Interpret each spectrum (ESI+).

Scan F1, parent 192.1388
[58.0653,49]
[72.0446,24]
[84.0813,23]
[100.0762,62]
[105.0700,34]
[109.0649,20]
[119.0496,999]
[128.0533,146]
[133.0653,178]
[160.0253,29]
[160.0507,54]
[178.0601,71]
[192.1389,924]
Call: Ion formula C12H18NO+; adduct and structure open. Likely class: Benzene and substituted derivatives. Confidence 1.00. Elutes at 14.4 min.
Fragment ions: 58.0653 C3H8N+ (C9H10O lost) | 100.0762 C5H10NO+ (C7H8 lost) | 119.0496 C8H7O+ (C4H11N lost) | 133.0653 C9H9O+ (C3H9N lost) | 192.1389 C12H18NO+ (precursor)

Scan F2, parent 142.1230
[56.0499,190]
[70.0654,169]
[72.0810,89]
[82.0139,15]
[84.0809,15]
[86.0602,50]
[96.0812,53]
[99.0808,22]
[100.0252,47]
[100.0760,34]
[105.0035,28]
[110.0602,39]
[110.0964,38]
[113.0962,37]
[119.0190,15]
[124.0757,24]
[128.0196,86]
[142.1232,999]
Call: Ion formula C8H16NO+; adduct and structure open. Confidence 1.00. Elutes at 11.0 min.
Fragment ions: 56.0499 C3H6N+ (C5H10O lost) | 70.0654 C4H8N+ (C4H8O lost) | 72.0810 C4H10N+ (C4H6O lost) | 84.0809 C5H10N+ (C3H6O lost) | 86.0602 C4H8NO+ (C4H8 lost) | 96.0812 C6H10N+ (C2H6O lost) | 99.0808 C6H11O+ (C2H5N lost) | 100.0760 C5H10NO+ (C3H6 lost) | 110.0964 C7H12N+ (CH4O lost) | 113.0962 C7H13O+ (CH3N lost) | 142.1232 C8H16NO+ (precursor)

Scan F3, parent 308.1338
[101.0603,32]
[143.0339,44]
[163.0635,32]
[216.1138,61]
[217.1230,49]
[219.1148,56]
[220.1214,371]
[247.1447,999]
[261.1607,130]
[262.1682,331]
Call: No annotation. Elutes at 7.9 min.

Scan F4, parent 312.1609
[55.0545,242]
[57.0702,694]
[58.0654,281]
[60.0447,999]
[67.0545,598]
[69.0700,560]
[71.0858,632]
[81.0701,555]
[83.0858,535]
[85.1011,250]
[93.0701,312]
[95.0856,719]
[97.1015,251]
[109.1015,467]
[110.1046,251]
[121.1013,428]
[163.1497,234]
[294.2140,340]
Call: Ion formula C19H22NO3+; adduct and structure open. Confidence 0.96. Elutes at 16.2 min.
Fragment ions: 55.0545 C4H7+ | 57.0702 C4H9+ | 58.0654 C3H8N+ | 60.0447 C2H6NO+ | 67.0545 C5H7+ | 69.0700 C5H9+ | 71.0858 C5H11+ | 81.0701 C6H9+ | 83.0858 C6H11+ | 85.1011 C6H13+ | 93.0701 C7H9+ | 95.0856 C7H11+ | 97.1015 C7H13+ | 109.1015 C8H13+ | 121.1013 C9H13+ (C10H9NO3 lost)

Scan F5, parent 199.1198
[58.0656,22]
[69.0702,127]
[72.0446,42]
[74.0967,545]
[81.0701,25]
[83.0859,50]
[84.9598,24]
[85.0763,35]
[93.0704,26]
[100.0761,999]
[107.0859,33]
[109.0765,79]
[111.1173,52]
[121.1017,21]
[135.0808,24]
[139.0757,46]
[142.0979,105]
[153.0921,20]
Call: C8H15N4O2+; most likely C8H14N4O2 as [M+H]+. No structure assigned. Confidence 0.93. Elutes at 7.1 min.
Fragment ions: 69.0702 C5H9+ (C3H6N4O2 lost) | 72.0446 C3H6NO+ (C5H9N3O lost) | 74.0967 C4H12N+ (C4H3N3O2 lost) | 83.0859 C6H11+ (C2H4N4O2 lost) | 100.0761 C5H10NO+ (C3H5N3O lost) | 109.0765 C6H9N2+ (C2H6N2O2 lost) | 142.0979 C6H12N3O+ (C2H3NO lost)

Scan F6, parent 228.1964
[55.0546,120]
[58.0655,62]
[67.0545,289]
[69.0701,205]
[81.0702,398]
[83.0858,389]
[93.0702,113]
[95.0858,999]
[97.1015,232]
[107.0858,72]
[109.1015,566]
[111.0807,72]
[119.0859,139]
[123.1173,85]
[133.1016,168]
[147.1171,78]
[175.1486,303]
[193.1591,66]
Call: Ion formula C13H26NO2+; adduct and structure open. Likely class: Fatty Acyls. Confidence 1.00. Elutes at 14.8 min.
Fragment ions: 55.0546 C4H7+ (C9H19NO2 lost) | 58.0655 C3H8N+ (C10H18O2 lost) | 67.0545 C5H7+ (C8H19NO2 lost) | 69.0701 C5H9+ (C8H17NO2 lost) | 81.0702 C6H9+ (C7H17NO2 lost) | 83.0858 C6H11+ (C7H15NO2 lost) | 93.0702 C7H9+ (C6H17NO2 lost) | 95.0858 C7H11+ (C6H15NO2 lost) | 97.1015 C7H13+ (C6H13NO2 lost) | 107.0858 C8H11+ (C5H15NO2 lost) | 109.1015 C8H13+ (C5H13NO2 lost) | 111.0807 C7H11O+ (C6H15NO lost) | 119.0859 C9H11+ (C4H15NO2 lost) | 123.1173 C9H15+ (C4H11NO2 lost) | 133.1016 C10H13+ (C3H13NO2 lost) | 147.1171 C11H15+ (C2H11NO2 lost) | 175.1486 C13H19+ (2 H2O + NH3 lost) | 193.1591 C13H21O+ (H2O + NH3 lost)

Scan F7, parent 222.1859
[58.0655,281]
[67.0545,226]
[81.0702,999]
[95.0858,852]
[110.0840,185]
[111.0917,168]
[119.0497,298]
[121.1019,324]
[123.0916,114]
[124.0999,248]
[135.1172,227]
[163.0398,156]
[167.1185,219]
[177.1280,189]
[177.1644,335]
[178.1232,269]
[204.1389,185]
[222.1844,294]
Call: Ion formula C14H24NO+; adduct and structure open. Confidence 0.99. Elutes at 13.5 min.
Fragment ions: 58.0655 C3H8N+ (C11H16O lost) | 67.0545 C5H7+ (C9H17NO lost) | 81.0702 C6H9+ (C8H15NO lost) | 95.0858 C7H11+ (C7H13NO lost) | 119.0497 C8H7O+ (C6H17N lost) | 121.1019 C9H13+ (C5H11NO lost) | 135.1172 C10H15+ (C4H9NO lost) | 177.1280 C12H17O+ (C2H7N lost) | 177.1644 C13H21+ (CH3NO lost) | 178.1232 C11H16NO+ (C3H8 lost) | 222.1844 C14H24NO+ (precursor)

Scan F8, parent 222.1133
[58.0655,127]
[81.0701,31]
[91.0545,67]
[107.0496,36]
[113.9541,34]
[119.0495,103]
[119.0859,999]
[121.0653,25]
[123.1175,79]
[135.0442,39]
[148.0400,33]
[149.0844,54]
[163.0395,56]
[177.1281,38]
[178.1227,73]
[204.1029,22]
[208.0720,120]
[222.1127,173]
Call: C12H16NO3+; most likely C12H15NO3 as [M+H]+. No structure assigned. Confidence 0.77. Elutes at 10.6 min.
Fragment ions: 58.0655 C3H8N+ (C9H8O3 lost) | 91.0545 C7H7+ (C5H9NO3 lost) | 119.0495 C8H7O+ (C4H9NO2 lost) | 119.0859 C9H11+ (C3H5NO3 lost) | 123.1175 C9H15+ (C3HNO3 lost) | 163.0395 C9H7O3+ (C3H9N lost) | 178.1227 C11H16NO+ (CO2 lost) | 222.1127 C12H16NO3+ (precursor)

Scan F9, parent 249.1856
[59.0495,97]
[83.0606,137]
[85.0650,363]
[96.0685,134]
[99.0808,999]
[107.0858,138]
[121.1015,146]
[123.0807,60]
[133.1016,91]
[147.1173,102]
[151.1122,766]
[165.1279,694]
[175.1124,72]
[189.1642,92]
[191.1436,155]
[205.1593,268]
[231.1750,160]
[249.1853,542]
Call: C16H25O2+; most likely C16H24O2 as [M+H]+. No structure assigned. Confidence 0.85. Elutes at 14.8 min.
Fragment ions: 59.0495 C3H7O+ (C13H18O lost) | 85.0650 C5H9O+ (C11H16O lost) | 99.0808 C6H11O+ (C10H14O lost) | 107.0858 C8H11+ (C8H14O2 lost) | 121.1015 C9H13+ (C7H12O2 lost) | 123.0807 C8H11O+ (C8H14O lost) | 133.1016 C10H13+ (C6H12O2 lost) | 147.1173 C11H15+ (C5H10O2 lost) | 151.1122 C10H15O+ (C6H10O lost) | 165.1279 C11H17O+ (C5H8O lost) | 175.1124 C12H15O+ (C4H10O lost) | 189.1642 C14H21+ (C2H4O2 lost) | 191.1436 C13H19O+ (C3H6O lost) | 205.1593 C14H21O+ (C2H4O lost) | 231.1750 C16H23O+ (H2O lost) | 249.1853 C16H25O2+ (precursor)

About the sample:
Acquired on: Q Exactive
Preparation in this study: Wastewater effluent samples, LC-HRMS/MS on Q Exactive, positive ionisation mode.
Material: wastewater effluent
Method: positive mode LC-MS/MS Q Exactive
Title: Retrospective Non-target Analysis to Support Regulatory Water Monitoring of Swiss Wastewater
Tags: wastewater, wastewater effluent
Repository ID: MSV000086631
